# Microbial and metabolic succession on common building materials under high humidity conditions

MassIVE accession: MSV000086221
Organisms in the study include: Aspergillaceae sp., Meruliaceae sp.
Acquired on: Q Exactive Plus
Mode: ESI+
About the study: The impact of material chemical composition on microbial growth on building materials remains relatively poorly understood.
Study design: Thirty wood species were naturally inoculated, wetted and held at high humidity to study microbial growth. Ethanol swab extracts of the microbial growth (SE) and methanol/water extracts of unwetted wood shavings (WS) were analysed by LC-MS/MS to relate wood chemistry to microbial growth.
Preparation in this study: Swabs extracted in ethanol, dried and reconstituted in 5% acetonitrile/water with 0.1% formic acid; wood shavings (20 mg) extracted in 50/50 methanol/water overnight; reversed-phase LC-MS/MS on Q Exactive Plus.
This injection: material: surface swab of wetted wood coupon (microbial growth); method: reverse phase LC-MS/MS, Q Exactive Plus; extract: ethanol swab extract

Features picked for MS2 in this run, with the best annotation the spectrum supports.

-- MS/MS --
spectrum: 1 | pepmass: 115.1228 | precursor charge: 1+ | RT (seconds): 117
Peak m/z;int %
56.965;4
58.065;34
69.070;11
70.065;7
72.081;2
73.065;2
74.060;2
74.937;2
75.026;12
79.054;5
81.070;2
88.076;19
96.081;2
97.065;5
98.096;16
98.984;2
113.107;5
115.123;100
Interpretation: The ion is C6H15N2+.

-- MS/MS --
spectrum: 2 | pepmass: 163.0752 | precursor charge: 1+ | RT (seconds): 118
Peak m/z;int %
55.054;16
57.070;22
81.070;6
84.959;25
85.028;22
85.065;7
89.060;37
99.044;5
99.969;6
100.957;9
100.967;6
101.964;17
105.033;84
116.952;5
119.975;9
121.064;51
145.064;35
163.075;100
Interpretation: Fragments: 145.064 C10H9O+, 121.064 C8H9O+, 105.033 C7H5O+, 85.028 C4H5O2+. The ion is C10H11O2+.

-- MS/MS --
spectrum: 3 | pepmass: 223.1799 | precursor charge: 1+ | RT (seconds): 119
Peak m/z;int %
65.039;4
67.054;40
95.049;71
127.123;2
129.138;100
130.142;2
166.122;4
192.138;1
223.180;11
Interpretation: The ion is C13H23N2O+.

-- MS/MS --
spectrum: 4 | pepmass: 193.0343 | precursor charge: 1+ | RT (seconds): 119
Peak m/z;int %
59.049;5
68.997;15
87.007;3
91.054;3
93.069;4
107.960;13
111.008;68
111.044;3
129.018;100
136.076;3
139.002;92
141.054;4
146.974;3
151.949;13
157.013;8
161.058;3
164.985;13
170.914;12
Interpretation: Assigned ions: 157.013 C6H5O5+, 129.018 C5H5O4+, 111.008 C5H3O3+, 68.997 C3HO2+. Neutral formula C6H8O7 ([M+H]+); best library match Citric acid, SMILES O=C(O)CC(O)(CC(=O)O)C(=O)O.

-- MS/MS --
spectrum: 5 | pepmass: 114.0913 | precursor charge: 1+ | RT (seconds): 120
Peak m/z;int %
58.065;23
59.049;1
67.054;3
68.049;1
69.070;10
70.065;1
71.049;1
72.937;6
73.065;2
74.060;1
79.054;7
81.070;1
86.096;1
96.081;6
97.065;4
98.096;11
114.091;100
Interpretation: Peaks explained: 97.065 C6H9O+, 96.081 C6H10N+, 79.054 C6H7+, 69.070 C5H9+, 67.054 C5H7+, 58.065 C3H8N+. The ion is C6H12NO+.

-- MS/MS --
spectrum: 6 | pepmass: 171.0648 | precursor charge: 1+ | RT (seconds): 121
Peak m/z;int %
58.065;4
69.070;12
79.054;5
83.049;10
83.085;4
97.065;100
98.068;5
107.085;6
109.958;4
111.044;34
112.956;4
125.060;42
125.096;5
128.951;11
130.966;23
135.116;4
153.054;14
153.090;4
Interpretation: Assigned ions: 153.054 C8H9O3+, 125.060 C7H9O2+, 111.044 C6H7O2+, 97.065 C6H9O+. The ion is C8H11O4+.

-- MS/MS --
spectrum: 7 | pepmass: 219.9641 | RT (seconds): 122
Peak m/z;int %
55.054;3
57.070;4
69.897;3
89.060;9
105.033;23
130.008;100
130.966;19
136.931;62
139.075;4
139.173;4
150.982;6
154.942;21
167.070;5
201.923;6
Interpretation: Not annotated.

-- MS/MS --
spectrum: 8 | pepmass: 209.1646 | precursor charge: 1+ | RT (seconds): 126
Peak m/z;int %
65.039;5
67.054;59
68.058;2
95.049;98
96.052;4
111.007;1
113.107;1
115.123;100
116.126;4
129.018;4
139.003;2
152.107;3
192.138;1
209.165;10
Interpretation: Fragments: 115.123 C6H15N2+, 95.049 C6H7O+, 67.054 C5H7+, 65.039 C5H5+. The ion is C12H21N2O+.
